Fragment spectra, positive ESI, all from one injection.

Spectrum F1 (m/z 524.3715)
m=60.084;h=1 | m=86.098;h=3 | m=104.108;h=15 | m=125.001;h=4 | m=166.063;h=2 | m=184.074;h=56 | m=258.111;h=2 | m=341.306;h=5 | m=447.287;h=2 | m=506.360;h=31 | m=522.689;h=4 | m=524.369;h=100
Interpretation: Lipid: LPC 18:0 (C26H54NO7P, [M+H]+). Elutes at 2.6 min.

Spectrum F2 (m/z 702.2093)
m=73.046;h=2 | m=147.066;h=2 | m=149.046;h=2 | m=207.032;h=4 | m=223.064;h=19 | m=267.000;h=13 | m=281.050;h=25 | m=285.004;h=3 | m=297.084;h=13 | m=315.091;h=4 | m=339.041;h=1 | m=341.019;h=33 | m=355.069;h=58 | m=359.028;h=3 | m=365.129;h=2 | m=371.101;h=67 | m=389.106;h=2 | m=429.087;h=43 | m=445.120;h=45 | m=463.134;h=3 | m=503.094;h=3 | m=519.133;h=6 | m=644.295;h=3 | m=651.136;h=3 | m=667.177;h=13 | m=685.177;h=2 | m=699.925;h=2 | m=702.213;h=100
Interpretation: Not annotated. Elutes at 4.7 min.

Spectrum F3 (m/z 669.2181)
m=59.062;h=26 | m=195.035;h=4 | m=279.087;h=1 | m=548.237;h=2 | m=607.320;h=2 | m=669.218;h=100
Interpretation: No annotation. Elutes at 4.0 min.

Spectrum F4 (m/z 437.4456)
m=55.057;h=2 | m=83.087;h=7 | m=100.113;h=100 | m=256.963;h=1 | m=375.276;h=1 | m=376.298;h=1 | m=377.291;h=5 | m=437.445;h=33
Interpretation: C28H57N2O+; most likely C28H56N2O as [M+H]+. No structure assigned. Elutes at 4.6 min.

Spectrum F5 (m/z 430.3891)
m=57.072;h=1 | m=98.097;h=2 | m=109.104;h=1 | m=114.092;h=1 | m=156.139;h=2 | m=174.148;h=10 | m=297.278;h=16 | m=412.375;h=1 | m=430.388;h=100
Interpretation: C25H52NO4+; most likely C25H51NO4 as [M+H]+. No structure assigned. Likely class: Fatty Acyls. Elutes at 4.3 min.
Chance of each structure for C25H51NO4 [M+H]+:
17% CCCCCCCCCCCCCCCC(=O)OC(C)CN(CC(C)O)CC(C)O (in silico)
83% other

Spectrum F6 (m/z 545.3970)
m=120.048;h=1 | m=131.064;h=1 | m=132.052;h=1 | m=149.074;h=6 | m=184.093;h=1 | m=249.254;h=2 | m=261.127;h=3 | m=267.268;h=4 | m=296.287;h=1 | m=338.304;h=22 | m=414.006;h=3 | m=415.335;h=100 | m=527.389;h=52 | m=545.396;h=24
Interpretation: C29H57N2O5S+; most likely C29H56N2O5S as [M+H]+. No structure assigned. Likely class: Fatty Acyls. Elutes at 4.2 min.
Chance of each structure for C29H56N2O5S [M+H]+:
17% CCCCCCCCCCCCCCCCCC(=O)SCCNC(=O)CCNC(=O)C(O)C(C)(C)CO (in silico)
83% other

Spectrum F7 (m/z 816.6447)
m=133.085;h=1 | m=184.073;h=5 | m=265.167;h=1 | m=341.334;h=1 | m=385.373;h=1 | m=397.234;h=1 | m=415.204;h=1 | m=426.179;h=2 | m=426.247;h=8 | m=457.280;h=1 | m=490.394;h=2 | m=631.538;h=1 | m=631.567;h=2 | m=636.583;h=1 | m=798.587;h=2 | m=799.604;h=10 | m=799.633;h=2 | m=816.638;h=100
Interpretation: [M+H]+ of PC 38:1, C46H90NO8P (rule-based lipid annotation). Only the total of carbons and double bonds is known. Elutes at 4.2 min.

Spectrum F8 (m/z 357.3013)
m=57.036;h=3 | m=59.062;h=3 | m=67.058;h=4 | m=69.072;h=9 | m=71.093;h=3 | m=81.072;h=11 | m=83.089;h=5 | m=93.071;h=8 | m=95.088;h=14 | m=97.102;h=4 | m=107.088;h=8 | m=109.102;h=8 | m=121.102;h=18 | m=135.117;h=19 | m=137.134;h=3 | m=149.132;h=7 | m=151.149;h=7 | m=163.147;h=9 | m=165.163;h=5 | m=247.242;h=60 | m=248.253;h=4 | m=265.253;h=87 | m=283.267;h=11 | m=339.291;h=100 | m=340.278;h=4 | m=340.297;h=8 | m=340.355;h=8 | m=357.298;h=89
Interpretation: Lipid MG 18:1 (C21H40O4, [M+H]+), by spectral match. Double-bond position and branching are not determined. Elutes at 2.9 min.

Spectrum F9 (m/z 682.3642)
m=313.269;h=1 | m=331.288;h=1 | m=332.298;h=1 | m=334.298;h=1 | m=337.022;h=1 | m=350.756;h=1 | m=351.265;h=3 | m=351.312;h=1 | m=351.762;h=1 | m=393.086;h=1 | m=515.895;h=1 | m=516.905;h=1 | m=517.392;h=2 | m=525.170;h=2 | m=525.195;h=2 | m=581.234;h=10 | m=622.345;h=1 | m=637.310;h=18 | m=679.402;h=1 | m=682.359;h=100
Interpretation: Unassigned. Elutes at 2.7 min.

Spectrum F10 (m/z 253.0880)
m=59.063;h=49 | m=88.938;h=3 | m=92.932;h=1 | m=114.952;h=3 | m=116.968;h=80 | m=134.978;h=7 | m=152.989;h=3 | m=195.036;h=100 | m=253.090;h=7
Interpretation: Unknown. Elutes at 4.0 min.

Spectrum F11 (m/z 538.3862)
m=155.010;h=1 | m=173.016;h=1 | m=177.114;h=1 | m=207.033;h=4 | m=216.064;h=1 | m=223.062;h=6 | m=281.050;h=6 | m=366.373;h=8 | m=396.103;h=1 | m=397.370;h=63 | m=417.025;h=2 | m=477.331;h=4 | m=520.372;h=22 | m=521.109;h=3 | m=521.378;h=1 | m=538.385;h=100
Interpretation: Level 3: LPE 22:0 | C27H56NO7P | [M+H]+. Elutes at 4.5 min.

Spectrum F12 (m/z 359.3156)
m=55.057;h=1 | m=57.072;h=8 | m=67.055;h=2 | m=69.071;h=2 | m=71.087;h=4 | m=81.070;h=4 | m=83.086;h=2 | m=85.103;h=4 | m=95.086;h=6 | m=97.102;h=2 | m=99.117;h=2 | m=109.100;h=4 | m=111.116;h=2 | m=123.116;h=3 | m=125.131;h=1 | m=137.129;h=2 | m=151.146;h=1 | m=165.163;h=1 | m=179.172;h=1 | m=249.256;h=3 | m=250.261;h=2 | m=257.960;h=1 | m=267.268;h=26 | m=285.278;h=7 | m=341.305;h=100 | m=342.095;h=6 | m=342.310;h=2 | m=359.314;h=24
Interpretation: Tentative: MG 18:0 (C21H42O4, [M+H]+). Belongs to monoacylglycerol. Elutes at 3.6 min.

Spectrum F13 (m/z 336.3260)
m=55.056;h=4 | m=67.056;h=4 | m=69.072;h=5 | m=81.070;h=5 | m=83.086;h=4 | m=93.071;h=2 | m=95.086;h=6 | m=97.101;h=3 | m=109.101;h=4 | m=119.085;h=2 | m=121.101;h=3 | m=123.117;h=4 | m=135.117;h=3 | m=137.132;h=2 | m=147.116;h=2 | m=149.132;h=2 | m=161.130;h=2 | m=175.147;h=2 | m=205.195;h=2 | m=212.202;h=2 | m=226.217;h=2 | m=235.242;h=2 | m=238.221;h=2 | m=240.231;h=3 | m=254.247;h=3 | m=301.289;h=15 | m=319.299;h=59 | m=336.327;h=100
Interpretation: Ion formula C22H42NO+; adduct and structure open. Elutes at 4.0 min.

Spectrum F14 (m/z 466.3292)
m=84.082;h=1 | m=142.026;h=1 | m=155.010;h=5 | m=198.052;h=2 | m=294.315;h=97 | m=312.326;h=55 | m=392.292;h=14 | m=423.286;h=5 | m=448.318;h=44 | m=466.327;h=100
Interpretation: C23H49NO6P+; most likely C23H48NO6P as [M+H]+. No structure assigned. Likely class: Glycerophospholipids. Elutes at 2.9 min.

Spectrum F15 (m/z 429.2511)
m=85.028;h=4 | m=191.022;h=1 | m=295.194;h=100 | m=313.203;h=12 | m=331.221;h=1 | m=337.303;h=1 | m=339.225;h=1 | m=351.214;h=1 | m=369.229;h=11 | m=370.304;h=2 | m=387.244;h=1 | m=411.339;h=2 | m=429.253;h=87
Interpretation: Unassigned. Elutes at 2.8 min.

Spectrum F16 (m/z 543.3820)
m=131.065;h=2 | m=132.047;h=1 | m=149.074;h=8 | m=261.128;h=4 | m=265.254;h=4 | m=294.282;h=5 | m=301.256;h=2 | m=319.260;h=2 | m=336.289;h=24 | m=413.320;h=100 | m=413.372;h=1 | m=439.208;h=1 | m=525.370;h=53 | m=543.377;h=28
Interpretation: C29H55N2O5S+; most likely C29H54N2O5S as [M+H]+. No structure assigned. Likely class: Fatty Acyls. Elutes at 3.4 min.
Chance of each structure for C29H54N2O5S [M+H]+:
17% CCCCCCCCC=CCCCCCCCC(=O)SCCNC(=O)CCNC(=O)C(O)C(C)(C)CO (in silico)
83% other

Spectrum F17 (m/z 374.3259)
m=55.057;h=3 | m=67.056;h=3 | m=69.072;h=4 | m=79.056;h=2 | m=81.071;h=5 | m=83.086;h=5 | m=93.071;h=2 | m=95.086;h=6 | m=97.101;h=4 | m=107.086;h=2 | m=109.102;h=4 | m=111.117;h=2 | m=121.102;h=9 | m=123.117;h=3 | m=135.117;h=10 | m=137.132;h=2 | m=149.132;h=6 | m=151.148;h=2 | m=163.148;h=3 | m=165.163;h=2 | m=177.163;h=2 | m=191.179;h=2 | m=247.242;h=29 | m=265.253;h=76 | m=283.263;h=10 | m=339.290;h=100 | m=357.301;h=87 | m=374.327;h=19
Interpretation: Lipid MG 18:1 (C21H40O4, [M+NH4]+); chains and positions are not fixed. Elutes at 3.2 min.

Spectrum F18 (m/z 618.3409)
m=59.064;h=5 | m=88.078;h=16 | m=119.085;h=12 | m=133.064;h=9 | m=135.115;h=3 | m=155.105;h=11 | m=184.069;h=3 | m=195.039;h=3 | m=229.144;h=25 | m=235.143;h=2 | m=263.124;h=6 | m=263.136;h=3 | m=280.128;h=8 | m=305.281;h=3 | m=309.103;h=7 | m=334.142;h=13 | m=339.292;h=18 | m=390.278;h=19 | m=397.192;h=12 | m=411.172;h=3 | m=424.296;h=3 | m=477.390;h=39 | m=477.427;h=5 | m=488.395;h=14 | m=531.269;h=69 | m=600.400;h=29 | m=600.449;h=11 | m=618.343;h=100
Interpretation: No annotation. Elutes at 3.0 min.

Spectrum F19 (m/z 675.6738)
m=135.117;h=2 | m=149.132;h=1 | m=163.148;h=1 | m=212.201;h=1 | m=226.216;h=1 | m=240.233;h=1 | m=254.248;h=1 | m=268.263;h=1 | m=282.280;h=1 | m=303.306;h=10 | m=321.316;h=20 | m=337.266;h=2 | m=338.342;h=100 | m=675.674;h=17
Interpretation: Ion formula C44H87N2O2+; adduct and structure open. Likely class: Fatty Acyls. Elutes at 4.6 min.

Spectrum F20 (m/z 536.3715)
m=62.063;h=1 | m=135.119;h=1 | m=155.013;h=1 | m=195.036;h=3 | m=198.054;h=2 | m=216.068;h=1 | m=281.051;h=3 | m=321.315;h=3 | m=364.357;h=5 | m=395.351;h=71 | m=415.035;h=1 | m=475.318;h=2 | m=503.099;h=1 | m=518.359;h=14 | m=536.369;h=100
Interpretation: Lipid: LPE 22:1 (C27H54NO7P, [M+H]+). The chain is known only by its carbons and double bonds. Elutes at 3.6 min.

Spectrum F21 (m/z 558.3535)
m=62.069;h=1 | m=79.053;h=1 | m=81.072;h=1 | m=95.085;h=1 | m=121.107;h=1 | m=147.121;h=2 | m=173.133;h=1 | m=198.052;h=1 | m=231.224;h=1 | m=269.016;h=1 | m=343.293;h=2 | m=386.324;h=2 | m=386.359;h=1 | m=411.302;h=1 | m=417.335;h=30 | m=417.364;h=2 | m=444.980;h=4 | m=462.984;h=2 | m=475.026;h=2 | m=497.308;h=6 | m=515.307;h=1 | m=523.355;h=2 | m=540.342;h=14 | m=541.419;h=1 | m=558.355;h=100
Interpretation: Fragments are those of a lysophosphatidylethanolamine. Mass fits LPE 24:4, C29H52NO7P, as [M+H]+. Elutes at 2.7 min.

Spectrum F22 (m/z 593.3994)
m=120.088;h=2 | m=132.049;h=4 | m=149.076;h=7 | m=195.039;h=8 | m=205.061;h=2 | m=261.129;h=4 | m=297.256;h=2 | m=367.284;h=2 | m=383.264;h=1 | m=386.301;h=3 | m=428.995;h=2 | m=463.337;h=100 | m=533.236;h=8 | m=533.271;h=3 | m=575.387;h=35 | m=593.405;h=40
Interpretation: Unassigned. Elutes at 3.3 min.

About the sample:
Organism: Mus musculus
Study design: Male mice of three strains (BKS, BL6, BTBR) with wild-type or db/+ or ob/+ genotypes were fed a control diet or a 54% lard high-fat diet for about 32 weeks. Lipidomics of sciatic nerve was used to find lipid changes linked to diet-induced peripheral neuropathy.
Sample: strain: BKS (C57BLKS/J); genotype: db/+ heterozygote; treatment: high-fat diet (54% kcal lard); method: QTOF positive mode; time: 36 weeks of age; material: sciatic nerve
Data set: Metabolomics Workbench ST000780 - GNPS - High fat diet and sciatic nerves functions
